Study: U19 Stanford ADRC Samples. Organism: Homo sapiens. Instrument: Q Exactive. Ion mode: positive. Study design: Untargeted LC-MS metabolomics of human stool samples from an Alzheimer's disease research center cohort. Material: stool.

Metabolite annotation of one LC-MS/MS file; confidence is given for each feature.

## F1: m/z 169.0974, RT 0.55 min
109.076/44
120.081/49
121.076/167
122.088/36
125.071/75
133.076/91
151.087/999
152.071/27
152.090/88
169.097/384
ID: The ion is C8H13N2O2+. Estimated probability 1.00.
Fragment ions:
109.076 = C6H9N2+ (C2H4O2 lost)
121.076 = C7H9N2+ (CH4O2 lost)
125.071 = C6H9N2O+ (C2H4O lost)
133.076 = C8H9N2+ (2 H2O lost)
151.087 = C8H11N2O+ (H2O lost)
169.097 = C8H13N2O2+ precursor

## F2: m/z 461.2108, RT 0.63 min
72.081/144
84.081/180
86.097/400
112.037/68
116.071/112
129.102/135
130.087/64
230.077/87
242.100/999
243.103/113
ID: The ion is C18H34N2NaO10+. Estimated probability 0.92.
Fragment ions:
72.081 = C4H10N+
84.081 = C5H10N+
86.097 = C5H12N+
112.037 = C3H7NNaO2+
116.071 = C5H10NO2+
129.102 = C6H13N2O+
130.087 = C6H12NO2+
242.100 = C9H17NNaO5+

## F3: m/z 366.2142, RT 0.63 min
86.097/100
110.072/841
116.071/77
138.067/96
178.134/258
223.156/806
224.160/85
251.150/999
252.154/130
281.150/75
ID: Likely formula C17H27N5O4 ([M+H]+, ion C17H28N5O4+). Estimated probability 0.98.
Fragment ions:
86.097 = C5H12N+
110.072 = C5H8N3+
116.071 = C5H10NO2+
138.067 = C6H8N3O+
178.134 = C10H16N3+
223.156 = C11H19N4O+
251.150 = C12H19N4O2+
281.150 = C14H21N2O4+ (C3H7N3 lost)
Possible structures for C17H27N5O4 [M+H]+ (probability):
CC(C)CC(NC(=O)C(N)Cc1cnc[nH]1)C(=O)N1CCCC1C(=O)O (44%)
CCC(C)C(NC(=O)C(N)Cc1cnc[nH]1)C(=O)N1CCCC1C(=O)O (16%)
something else (40%)

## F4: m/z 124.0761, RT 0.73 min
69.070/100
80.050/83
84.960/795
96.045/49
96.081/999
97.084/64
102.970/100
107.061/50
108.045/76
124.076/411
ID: The ion is C7H10NO+. Estimated probability 0.97.
Fragment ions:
69.070 = C5H9+ (C2HNO lost)
80.050 = C5H6N+ (C2H4O lost)
96.045 = C5H6NO+ (C2H4 lost)
96.081 = C6H10N+ (CO lost)
108.045 = C6H6NO+ (CH4 lost)
124.076 = C7H10NO+ precursor

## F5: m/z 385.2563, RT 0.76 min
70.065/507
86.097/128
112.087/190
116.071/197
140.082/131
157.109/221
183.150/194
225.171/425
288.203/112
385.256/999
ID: Likely formula C17H32N6O4 ([M+H]+, ion C17H33N6O4+). Class: Carboxylic acids and derivatives. Estimated probability 0.97.
Fragment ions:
70.065 = C4H8N+
86.097 = C5H12N+
112.087 = C5H10N3+
116.071 = C5H10NO2+
140.082 = C6H10N3O+
157.109 = C6H13N4O+
183.150 = C10H19N2O+
225.171 = C11H21N4O+
288.203 = C12H26N5O3+ (C5H7NO lost)
385.256 = C17H33N6O4+ precursor

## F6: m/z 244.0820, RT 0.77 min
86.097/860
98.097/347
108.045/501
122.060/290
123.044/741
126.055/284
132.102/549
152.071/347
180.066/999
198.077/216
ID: Likely formula C10H13NO6 ([M+H]+, ion C10H14NO6+). Estimated probability 0.92.
Fragment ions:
98.097 = C6H12N+
108.045 = C6H6NO+
122.060 = C7H8NO+
123.044 = C7H7O2+
126.055 = C6H8NO2+
152.071 = C8H10NO2+ (C2H4O4 lost)
180.066 = C9H10NO3+ (CH2O2 + H2O lost)
198.077 = C9H12NO4+ (CH2O2 lost)
Possible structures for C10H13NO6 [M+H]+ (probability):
2-(2,6-dioxopiperidin-1-yl)pentanedioic acid, O=C(O)CCC(C(=O)O)N1C(=O)CCCC1=O (9%)
Cc1cc(O)n(C(CCC(=O)O)C(=O)O)c1O (in silico) (4%)
something else (87%)

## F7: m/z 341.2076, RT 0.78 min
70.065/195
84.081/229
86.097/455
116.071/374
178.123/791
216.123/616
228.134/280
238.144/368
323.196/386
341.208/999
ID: Likely formula C17H28N2O5 ([M+H]+, ion C17H29N2O5+). Estimated probability 0.90.
Fragment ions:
70.065 = C4H8N+
84.081 = C5H10N+
86.097 = C5H12N+
116.071 = C5H10NO2+
178.123 = C11H16NO+
216.123 = C10H18NO4+
238.144 = C13H20NO3+
323.196 = C17H27N2O4+ (H2O lost)
341.208 = C17H29N2O5+ precursor

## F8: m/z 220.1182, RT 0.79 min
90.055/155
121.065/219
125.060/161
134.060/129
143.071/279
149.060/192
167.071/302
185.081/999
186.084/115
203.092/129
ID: Likely formula C9H17NO5 ([M+H]+, ion C9H18NO5+). Estimated probability 0.78.
Fragment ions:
90.055 = C3H8NO2+
121.065 = C8H9O+ (CH9NO4 lost)
125.060 = C7H9O2+ (C2H9NO3 lost)
134.060 = C8H8NO+ (CH10O4 lost)
143.071 = C7H11O3+ (C2H7NO2 lost)
149.060 = C9H9O2+ (H9NO3 lost)
167.071 = C9H11O3+ (2 H2O + NH3 lost)
185.081 = C9H13O4+ (H2O + NH3 lost)
203.092 = C9H15O5+ (NH3 lost)
Possible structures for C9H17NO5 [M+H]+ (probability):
pantothenic acid, CC(C)(CO)C(O)C(=O)NCCC(=O)O (27%)
something else (73%)

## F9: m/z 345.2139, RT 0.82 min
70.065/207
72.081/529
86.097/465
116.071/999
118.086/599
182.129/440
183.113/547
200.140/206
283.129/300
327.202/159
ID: Likely formula C15H28N4O5 ([M+H]+, ion C15H29N4O5+). Estimated probability 0.98.
Fragment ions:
70.065 = C4H8N+
72.081 = C4H10N+
86.097 = C5H12N+
116.071 = C5H10NO2+
118.086 = C5H12NO2+
182.129 = C9H16N3O+
183.113 = C9H15N2O2+
200.140 = C9H18N3O2+
327.202 = C15H27N4O4+ (H2O lost)
Possible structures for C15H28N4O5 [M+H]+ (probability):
Gln-Val-Val, CC(C)C(NC(=O)C(NC(=O)C(N)CCC(N)=O)C(C)C)C(=O)O (24%)
something else (76%)

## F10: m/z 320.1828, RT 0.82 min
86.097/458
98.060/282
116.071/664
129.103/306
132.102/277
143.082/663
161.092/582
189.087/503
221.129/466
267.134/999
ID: Likely formula C13H25N3O6 ([M+H]+, ion C13H26N3O6+). Estimated probability 0.90.
Fragment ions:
86.097 = C5H12N+
98.060 = C5H8NO+
116.071 = C5H10NO2+
129.103 = C6H13N2O+
132.102 = C6H14NO2+
143.082 = C6H11N2O2+
161.092 = C6H13N2O3+
189.087 = C7H13N2O4+
221.129 = C12H17N2O2+ (CH9NO4 lost)
267.134 = C13H19N2O4+ (2 H2O + NH3 lost)
Possible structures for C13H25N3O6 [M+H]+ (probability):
Ser-Thr-Ile, CCC(C)C(NC(=O)C(NC(=O)C(N)CO)C(C)O)C(=O)O (11%)
Ser-Thr-Leu, CC(C)CC(NC(=O)C(NC(=O)C(N)CO)C(C)O)C(=O)O (9%)
something else (80%)

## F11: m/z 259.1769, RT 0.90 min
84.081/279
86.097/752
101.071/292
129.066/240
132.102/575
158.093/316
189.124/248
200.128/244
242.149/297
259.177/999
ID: Likely formula C11H22N4O3 ([M+H]+, ion C11H23N4O3+). Estimated probability 0.91.
Fragment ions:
84.081 = C5H10N+
86.097 = C5H12N+
101.071 = C4H9N2O+
129.066 = C5H9N2O2+
132.102 = C6H14NO2+
158.093 = C6H12N3O2+
189.124 = C8H17N2O3+ (C3H6N2 lost)
200.128 = C10H18NO3+ (CH5N3 lost)
242.149 = C11H20N3O3+ (NH3 lost)
259.177 = C11H23N4O3+ precursor

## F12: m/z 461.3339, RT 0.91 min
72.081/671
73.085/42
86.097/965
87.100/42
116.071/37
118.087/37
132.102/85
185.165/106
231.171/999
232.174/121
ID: The ion is C22H45N4O6+. Estimated probability 0.98.
Fragment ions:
72.081 = C4H10N+
86.097 = C5H12N+
132.102 = C6H14NO2+
185.165 = C10H21N2O+
231.171 = C11H23N2O3+
